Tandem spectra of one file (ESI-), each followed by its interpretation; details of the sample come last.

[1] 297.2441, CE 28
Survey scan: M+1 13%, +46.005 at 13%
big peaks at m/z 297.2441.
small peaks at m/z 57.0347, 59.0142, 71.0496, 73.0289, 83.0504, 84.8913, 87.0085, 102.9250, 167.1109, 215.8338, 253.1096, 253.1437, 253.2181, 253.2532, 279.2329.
Fragments: 279.2329 C18H31O2-, 87.0085 C3H3O3-, 59.0142 C2H3O2-, 57.0347 C3H5O-. The ion is C18H33O3-. Estimated probability 0.97. RT = 5.3 min

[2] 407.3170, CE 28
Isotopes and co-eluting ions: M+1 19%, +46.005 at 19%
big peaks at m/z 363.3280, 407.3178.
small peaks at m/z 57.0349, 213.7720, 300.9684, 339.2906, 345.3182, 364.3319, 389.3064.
The ion is C25H43O4-. Class: Fatty Acyls. Estimated probability 1.00. RT = 5.3 min

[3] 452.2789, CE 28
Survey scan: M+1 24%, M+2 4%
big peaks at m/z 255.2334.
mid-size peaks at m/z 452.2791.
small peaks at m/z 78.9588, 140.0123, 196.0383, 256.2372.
Assigned ions: 255.2334 C16H31O2-, 196.0383 C5H11NO5P-, 78.9588 O3P-. Fragments are those of a lysophosphatidylethanolamine. Mass fits LPE 16:0, C21H44NO7P, as [M-H]-. RT = 5.4 min

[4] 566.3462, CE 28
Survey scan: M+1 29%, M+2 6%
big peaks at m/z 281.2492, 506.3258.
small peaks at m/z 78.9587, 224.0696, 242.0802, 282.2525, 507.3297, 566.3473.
Assigned ions: 506.3258 C25H49NO7P-, 281.2492 C18H33O2-. [M+HCOO]- of LPC 18:1, C26H52NO7P (rule-based lipid annotation). Double-bond position and branching are not determined. RT = 5.4 min

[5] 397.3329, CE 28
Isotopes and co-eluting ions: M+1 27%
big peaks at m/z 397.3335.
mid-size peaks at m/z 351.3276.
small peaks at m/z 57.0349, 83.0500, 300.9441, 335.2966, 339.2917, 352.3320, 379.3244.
Main product ions: 351.3276 C23H43O2-, 57.0349 C3H5O-. The ion is C24H45O4-. Estimated probability 1.00. RT = 5.4 min

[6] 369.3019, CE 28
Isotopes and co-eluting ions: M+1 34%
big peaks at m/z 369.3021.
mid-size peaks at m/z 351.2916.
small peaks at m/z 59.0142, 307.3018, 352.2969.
Fragments: 351.2916 C22H39O3-, 307.3018 C21H39O-. The ion is C22H41O4-. Class: Fatty Acyls. Estimated probability 1.00. RT = 5.4 min

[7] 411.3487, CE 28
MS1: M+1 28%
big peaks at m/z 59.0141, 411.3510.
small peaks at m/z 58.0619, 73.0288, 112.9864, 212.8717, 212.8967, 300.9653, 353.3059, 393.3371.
The ion is C25H47O4-. Estimated probability 0.99. RT = 5.5 min

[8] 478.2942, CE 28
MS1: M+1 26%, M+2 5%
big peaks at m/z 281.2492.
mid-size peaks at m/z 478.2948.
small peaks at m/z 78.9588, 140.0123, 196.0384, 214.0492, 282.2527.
Fragments are those of a lysophosphatidylethanolamine. Mass fits LPE 18:1, C23H46NO7P, as [M-H]-. The chain is known only by its carbons and double bonds. RT = 5.6 min

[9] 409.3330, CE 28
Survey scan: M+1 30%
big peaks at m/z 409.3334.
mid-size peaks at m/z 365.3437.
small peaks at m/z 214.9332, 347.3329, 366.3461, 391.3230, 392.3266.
Assigned ions: 391.3230 C25H43O3-, 365.3437 C24H45O2-. Ion C25H45O4-, likely [M-H]- of C25H46O4; structure open. Estimated probability 0.98. RT = 5.6 min

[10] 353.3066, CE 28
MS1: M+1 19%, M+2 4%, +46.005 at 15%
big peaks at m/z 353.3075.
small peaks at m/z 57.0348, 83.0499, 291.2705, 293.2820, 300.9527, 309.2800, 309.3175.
The ion is C22H41O3-. Estimated probability 1.00. RT = 5.6 min

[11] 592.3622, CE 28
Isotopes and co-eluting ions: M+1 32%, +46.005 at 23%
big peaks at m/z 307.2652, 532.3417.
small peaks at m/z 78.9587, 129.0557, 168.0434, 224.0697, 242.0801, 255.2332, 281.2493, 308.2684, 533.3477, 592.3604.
Fragments are those of a lysophosphatidylcholine. Mass fits LPC 20:2, C28H54NO7P, as [M+HCOO]-. Double-bond position and branching are not determined. RT = 5.6 min

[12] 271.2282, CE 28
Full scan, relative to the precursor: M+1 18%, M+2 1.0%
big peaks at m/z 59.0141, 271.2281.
The ion is C16H31O3-. Estimated probability 0.99. RT = 5.7 min

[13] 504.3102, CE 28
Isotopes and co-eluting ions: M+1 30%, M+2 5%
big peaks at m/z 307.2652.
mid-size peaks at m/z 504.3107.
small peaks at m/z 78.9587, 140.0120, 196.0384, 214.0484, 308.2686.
Peaks explained: 307.2652 C20H35O2-, 196.0384 C5H11NO5P-, 78.9587 O3P-. LPE 20:2, C25H48NO7P, [M-H]-; lysophosphatidylethanolamine by its class-specific fragments. RT = 5.8 min

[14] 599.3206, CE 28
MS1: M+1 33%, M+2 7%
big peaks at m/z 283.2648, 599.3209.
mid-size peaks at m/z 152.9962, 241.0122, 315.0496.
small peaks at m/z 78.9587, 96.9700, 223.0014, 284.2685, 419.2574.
Fragment formulas: 315.0496 C9H16O10P-, 283.2648 C18H35O2-, 241.0122 C6H10O8P-, 152.9962 C3H6O5P-. Lipid: LPI 18:0 (C27H53O12P, [M-H]-). RT = 5.8 min

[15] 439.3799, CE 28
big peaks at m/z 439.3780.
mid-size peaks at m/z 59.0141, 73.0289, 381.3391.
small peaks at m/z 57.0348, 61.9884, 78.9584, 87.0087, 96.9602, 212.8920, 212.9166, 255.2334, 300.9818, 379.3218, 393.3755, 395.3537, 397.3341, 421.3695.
Peaks explained: 395.3537 C25H47O3-, 381.3391 C24H45O3-, 73.0289 C3H5O2-, 59.0141 C2H3O2-. The ion is C27H51O4-. Estimated probability 0.98. RT = 5.8 min

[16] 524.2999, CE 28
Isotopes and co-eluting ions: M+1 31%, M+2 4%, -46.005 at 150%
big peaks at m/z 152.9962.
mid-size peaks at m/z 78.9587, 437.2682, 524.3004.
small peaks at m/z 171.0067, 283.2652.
Neutral losses: C3H5NO2 (a serine residue) to 437.2682. Diagnostic: 152.9962 glycerophosphate minus water, 78.9587 metaphosphate. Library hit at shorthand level: LPS 18:0 | C24H48NO9P | [M-H]-. The spectrum gives chain length, not branching or attachment site. Class: lysophosphatidylserine. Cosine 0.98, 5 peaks. RT = 5.8 min

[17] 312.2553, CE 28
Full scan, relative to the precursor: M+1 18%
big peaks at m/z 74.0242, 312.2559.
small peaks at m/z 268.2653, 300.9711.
[M-H]- of C18H35NO3: N-palmitoylglycine, CCCCCCCCCCCCCCCC(=O)NCC(=O)O, or an isomer much like it. Class: Carboxylic acids and derivatives. Estimated probability 0.94. RT = 5.9 min.
Candidates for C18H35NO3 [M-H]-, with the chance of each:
0.94 N-palmitoylglycine, CCCCCCCCCCCCCCCC(=O)NCC(=O)O
0.06 other

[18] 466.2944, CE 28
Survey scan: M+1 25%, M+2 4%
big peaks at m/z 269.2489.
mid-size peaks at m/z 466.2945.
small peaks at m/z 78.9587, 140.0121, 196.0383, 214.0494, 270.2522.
Lipid: LPE 17:0 (C22H46NO7P, [M-H]-). The spectrum gives chain length, not branching or attachment site. RT = 5.9 min

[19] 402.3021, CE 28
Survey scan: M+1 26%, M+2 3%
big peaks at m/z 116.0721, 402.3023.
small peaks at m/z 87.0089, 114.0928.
Ion C25H40NO3-, likely [M-H]- of C25H41NO3; structure open. Estimated probability 0.92. RT = 6.0 min

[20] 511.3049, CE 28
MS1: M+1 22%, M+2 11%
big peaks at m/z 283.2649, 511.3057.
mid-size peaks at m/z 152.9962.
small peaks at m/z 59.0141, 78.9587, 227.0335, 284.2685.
Fragments: 283.2649 C18H35O2-, 227.0335 C6H12O7P-, 152.9962 C3H6O5P-. lysophosphatidylglycerol; LPG 18:0; C24H49O9P; [M-H]-. RT = 6.0 min

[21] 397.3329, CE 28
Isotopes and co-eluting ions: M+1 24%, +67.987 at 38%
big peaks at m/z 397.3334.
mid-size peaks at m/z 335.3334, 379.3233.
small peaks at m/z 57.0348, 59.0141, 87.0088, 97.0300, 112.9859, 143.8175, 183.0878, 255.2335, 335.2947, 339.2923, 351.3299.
The ion is C24H45O4-. Estimated probability 1.00. RT = 6.1 min

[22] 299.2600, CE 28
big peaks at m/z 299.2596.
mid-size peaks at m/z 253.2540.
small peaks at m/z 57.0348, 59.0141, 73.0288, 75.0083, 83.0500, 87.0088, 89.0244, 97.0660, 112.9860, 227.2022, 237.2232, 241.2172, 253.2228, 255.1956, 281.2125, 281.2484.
The ion is C18H35O3-. Estimated probability 1.00. RT = 6.1 min

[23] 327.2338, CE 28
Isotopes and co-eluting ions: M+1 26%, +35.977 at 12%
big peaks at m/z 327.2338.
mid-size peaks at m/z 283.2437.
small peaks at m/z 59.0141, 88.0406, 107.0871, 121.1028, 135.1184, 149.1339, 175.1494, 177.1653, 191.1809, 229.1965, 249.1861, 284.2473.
Main product ions: 283.2437 C21H31-, 59.0141 C2H3O2-. FA 22:6, C22H32O2, [M-H]- (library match). (fatty acid). RT = 6.1 min

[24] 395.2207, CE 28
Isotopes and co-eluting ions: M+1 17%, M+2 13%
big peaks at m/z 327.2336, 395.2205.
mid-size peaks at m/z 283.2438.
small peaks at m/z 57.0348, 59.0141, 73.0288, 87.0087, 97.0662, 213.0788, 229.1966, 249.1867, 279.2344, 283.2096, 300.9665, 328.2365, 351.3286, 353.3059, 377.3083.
[M-H+HCOONa]- of FA 22:6, C22H32O2. Another ion of the same compound would help confirm this. Estimated probability 0.93. RT = 6.1 min

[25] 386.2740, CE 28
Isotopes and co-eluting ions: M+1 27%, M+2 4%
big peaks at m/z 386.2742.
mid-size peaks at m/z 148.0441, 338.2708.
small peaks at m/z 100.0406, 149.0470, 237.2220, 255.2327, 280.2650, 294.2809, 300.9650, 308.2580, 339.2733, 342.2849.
[M-H]- of C21H41NO3S: Met-C16:0, CCCCCCCCCCCCCCCC(=O)NC(CCSC)C(=O)O, or an isomer much like it. Class: Carboxylic acids and derivatives. Estimated probability 0.93. RT = 6.3 min.
Candidates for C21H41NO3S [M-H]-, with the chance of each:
0.93 Met-C16:0, CCCCCCCCCCCCCCCC(=O)NC(CCSC)C(=O)O
0.07 other

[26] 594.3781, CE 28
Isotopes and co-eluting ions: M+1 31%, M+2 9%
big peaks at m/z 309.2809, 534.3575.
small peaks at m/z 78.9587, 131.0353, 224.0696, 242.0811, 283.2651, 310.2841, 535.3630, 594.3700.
lysophosphatidylcholine; LPC 20:1; C28H56NO7P; [M+HCOO]-. The chain is known only by its carbons and double bonds. RT = 6.3 min

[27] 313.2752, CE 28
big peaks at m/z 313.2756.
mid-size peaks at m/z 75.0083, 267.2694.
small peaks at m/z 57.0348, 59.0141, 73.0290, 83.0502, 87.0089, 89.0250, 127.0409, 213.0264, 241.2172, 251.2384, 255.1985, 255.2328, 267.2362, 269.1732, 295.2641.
Fragments: 267.2694 C18H35O-, 255.2328 C16H31O2-, 87.0089 C3H3O3-, 75.0083 C2H3O3-, 73.0290 C3H5O2-, 59.0141 C2H3O2-. The ion is C19H37O3-. Estimated probability 0.99. RT = 6.4 min

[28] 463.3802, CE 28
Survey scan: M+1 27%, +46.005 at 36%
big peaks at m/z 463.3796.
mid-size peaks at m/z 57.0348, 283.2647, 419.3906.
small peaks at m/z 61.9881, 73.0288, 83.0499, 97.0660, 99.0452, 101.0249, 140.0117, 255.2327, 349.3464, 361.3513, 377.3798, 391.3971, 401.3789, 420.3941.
The ion is C29H51O4-. Estimated probability 0.94. RT = 6.4 min

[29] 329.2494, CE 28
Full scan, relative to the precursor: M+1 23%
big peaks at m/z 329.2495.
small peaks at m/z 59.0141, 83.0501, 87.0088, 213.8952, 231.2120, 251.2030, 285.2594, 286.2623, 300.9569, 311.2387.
The ion is C22H33O2-. Class: Fatty Acyls. Estimated probability 1.00. RT = 6.4 min

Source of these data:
Source: Mus musculus
Mass spectrometer: Thermo Q Exactive HF hybrid Orbitrap
Study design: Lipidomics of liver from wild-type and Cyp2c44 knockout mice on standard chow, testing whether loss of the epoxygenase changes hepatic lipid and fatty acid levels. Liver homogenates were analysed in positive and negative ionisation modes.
Material: liver
Medium: standard chow diet
Dataset: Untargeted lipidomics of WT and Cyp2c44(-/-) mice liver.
